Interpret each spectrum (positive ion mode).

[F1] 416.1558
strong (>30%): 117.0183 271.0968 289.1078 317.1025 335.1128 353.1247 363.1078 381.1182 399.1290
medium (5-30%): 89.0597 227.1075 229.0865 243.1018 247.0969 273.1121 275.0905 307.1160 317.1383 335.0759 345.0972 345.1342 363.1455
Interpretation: The ion is C18H26NO10+. It comes off at 3.0 min.
Peak formulas, by exact mass: m/z 399.1290 C18H23O10+; m/z 381.1182 C18H21O9+; m/z 363.1078 C18H19O8+; m/z 353.1247 C17H21O8+; m/z 345.0972 C18H17O7+; m/z 335.1128 C17H19O7+; m/z 335.0759 C16H15O8+; m/z 317.1025 C17H17O6+; m/z 289.1078 C16H17O5+; m/z 273.1121 C16H17O4+; m/z 271.0968 C16H15O4+; m/z 247.0969 C14H15O4+; m/z 243.1018 C15H15O3+; m/z 227.1075 C15H15O2+; m/z 117.0183 C4H5O4+; m/z 89.0597 C4H9O2+

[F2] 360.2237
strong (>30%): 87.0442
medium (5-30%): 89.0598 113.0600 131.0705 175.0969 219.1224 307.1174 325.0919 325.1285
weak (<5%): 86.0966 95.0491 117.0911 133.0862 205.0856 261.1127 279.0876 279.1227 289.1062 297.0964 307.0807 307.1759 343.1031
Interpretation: The ion is C14H34NO9+. This ion alone may not settle the call. It comes off at 3.0 min.
Peak formulas, by exact mass: m/z 307.1759 C14H27O7+; m/z 175.0969 C8H15O4+; m/z 131.0705 C6H11O3+; m/z 113.0600 C6H9O2+; m/z 89.0598 C4H9O2+; m/z 87.0442 C4H7O2+

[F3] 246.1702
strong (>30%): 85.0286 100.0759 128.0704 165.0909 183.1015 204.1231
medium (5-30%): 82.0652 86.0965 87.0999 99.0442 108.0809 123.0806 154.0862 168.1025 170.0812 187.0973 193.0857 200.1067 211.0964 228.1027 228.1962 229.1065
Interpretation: The ion is C12H24NO4+. It comes off at 3.1 min.
Peak formulas, by exact mass: m/z 204.1231 C9H18NO4+; m/z 187.0973 C9H15O4+; m/z 183.1015 C10H15O3+; m/z 168.1025 C9H14NO2+; m/z 165.0909 C10H13O2+; m/z 123.0806 C8H11O+; m/z 99.0442 C5H7O2+; m/z 85.0286 C4H5O2+

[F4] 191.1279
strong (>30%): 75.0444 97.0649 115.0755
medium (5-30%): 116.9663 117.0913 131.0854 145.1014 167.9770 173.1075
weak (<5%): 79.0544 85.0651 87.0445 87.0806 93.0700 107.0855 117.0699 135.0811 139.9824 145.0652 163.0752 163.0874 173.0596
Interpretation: The ion is C9H19O4+. It comes off at 3.2 min.
Peak formulas, by exact mass: m/z 117.0913 C6H13O2+; m/z 115.0755 C6H11O2+; m/z 97.0649 C6H9O+; m/z 79.0544 C6H7+; m/z 75.0444 C3H7O2+

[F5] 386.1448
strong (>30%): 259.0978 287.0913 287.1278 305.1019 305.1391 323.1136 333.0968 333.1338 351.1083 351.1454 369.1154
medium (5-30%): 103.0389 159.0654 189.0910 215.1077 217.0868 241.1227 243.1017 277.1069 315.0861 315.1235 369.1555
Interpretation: Ion C17H24NO9+, likely [M+NH4]+ of C17H20O9; structure open. It comes off at 3.2 min.
Peak formulas, by exact mass: m/z 351.1083 C17H19O8+; m/z 333.0968 C17H17O7+; m/z 323.1136 C16H19O7+; m/z 315.0861 C17H15O6+; m/z 305.1019 C16H17O6+; m/z 287.0913 C16H15O5+; m/z 277.1069 C15H17O5+; m/z 243.1017 C15H15O3+; m/z 241.1227 C16H17O2+; m/z 217.0868 C13H13O3+; m/z 215.1077 C14H15O2+; m/z 189.0910 C12H13O2+; m/z 159.0654 C7H11O4+; m/z 103.0389 C4H7O3+

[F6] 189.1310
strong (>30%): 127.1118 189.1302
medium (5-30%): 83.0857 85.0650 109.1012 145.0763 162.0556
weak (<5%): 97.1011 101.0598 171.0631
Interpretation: The ion is C10H21OS+. It comes off at 3.2 min.
Structure candidates for C10H21OS [M]+, most likely first: CC(=O)CCCCCC[S+](C)C (in silico): 0.11; none of these: 0.89
Peak formulas, by exact mass: m/z 189.1302 C10H21OS+ (precursor); m/z 127.1118 C8H15O+; m/z 109.1012 C8H13+; m/z 85.0650 C5H9O+; m/z 83.0857 C6H11+

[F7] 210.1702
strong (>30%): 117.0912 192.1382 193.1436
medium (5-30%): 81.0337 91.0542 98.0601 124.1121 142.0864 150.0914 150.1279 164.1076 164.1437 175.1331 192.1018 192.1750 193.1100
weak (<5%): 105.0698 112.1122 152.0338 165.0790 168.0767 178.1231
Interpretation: Ion C9H24NO4+, likely [M+NH4]+ of C9H20O4; structure open. It comes off at 3.5 min.
Peak formulas, by exact mass: m/z 193.1436 C9H21O4+; m/z 175.1331 C9H19O3+; m/z 117.0912 C6H13O2+; m/z 91.0542 C7H7+; m/z 81.0337 C5H5O+

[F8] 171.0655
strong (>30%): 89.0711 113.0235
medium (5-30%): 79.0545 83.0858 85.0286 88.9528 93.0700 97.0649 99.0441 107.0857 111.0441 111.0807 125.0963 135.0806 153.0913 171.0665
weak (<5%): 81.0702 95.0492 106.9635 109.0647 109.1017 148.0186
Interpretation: The ion is C8H11O4+. It comes off at 3.6 min.
Structure candidates for C8H10O4 [M+H]+, most likely first: 1-O-methyl 4-O-prop-2-enyl (Z)-but-2-enedioate, C=CCOC(=O)C=CC(=O)OC: 0.11; none of these: 0.89
Peak formulas, by exact mass: m/z 171.0665 C8H11O4+ (precursor); m/z 113.0235 C5H5O3+; m/z 111.0441 C6H7O2+; m/z 109.0647 C7H9O+; m/z 99.0441 C5H7O2+; m/z 97.0649 C6H9O+; m/z 95.0492 C6H7O+; m/z 93.0700 C7H9+; m/z 85.0286 C4H5O2+; m/z 83.0858 C6H11+; m/z 81.0702 C6H9+; m/z 79.0545 C6H7+

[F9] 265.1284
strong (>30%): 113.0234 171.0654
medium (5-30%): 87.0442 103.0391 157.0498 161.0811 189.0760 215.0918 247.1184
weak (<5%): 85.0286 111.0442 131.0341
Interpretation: Ion C11H21O7+, likely [M+H]+ of C11H20O7; structure open. It comes off at 3.6 min.
Peak formulas, by exact mass: m/z 247.1184 C11H19O6+; m/z 215.0918 C10H15O5+; m/z 189.0760 C8H13O5+; m/z 171.0654 C8H11O4+; m/z 161.0811 C7H13O4+; m/z 113.0234 C5H5O3+; m/z 103.0391 C4H7O3+; m/z 87.0442 C4H7O2+; m/z 85.0286 C4H5O2+

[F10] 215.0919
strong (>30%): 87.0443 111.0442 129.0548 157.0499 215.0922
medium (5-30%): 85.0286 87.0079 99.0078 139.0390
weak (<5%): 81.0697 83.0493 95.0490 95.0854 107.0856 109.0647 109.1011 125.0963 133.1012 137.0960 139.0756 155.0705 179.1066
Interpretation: Ion C10H15O5+, likely [M+H]+ of C10H14O5; structure open. It comes off at 3.6 min.
Peak formulas, by exact mass: m/z 215.0922 C10H15O5+ (precursor); m/z 157.0499 C7H9O4+; m/z 139.0390 C7H7O3+; m/z 129.0548 C6H9O3+; m/z 111.0442 C6H7O2+; m/z 99.0078 C4H3O3+; m/z 87.0443 C4H7O2+; m/z 87.0079 C3H3O3+; m/z 85.0286 C4H5O2+

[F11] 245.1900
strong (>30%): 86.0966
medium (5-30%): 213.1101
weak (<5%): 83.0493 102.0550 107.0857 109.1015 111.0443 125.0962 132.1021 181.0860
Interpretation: Not annotated. It comes off at 3.6 min.

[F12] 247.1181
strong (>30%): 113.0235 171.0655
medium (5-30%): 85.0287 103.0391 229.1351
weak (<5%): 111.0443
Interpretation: The ion is C11H19O6+. It comes off at 3.7 min.
Peak formulas, by exact mass: m/z 171.0655 C8H11O4+; m/z 113.0235 C5H5O3+; m/z 103.0391 C4H7O3+; m/z 85.0287 C4H5O2+

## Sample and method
Source given for the study: environmental samples
Instrument: Q Exactive
Extract: solid-phase extraction (PPL)
Setting: coral reef, Moorea
Material: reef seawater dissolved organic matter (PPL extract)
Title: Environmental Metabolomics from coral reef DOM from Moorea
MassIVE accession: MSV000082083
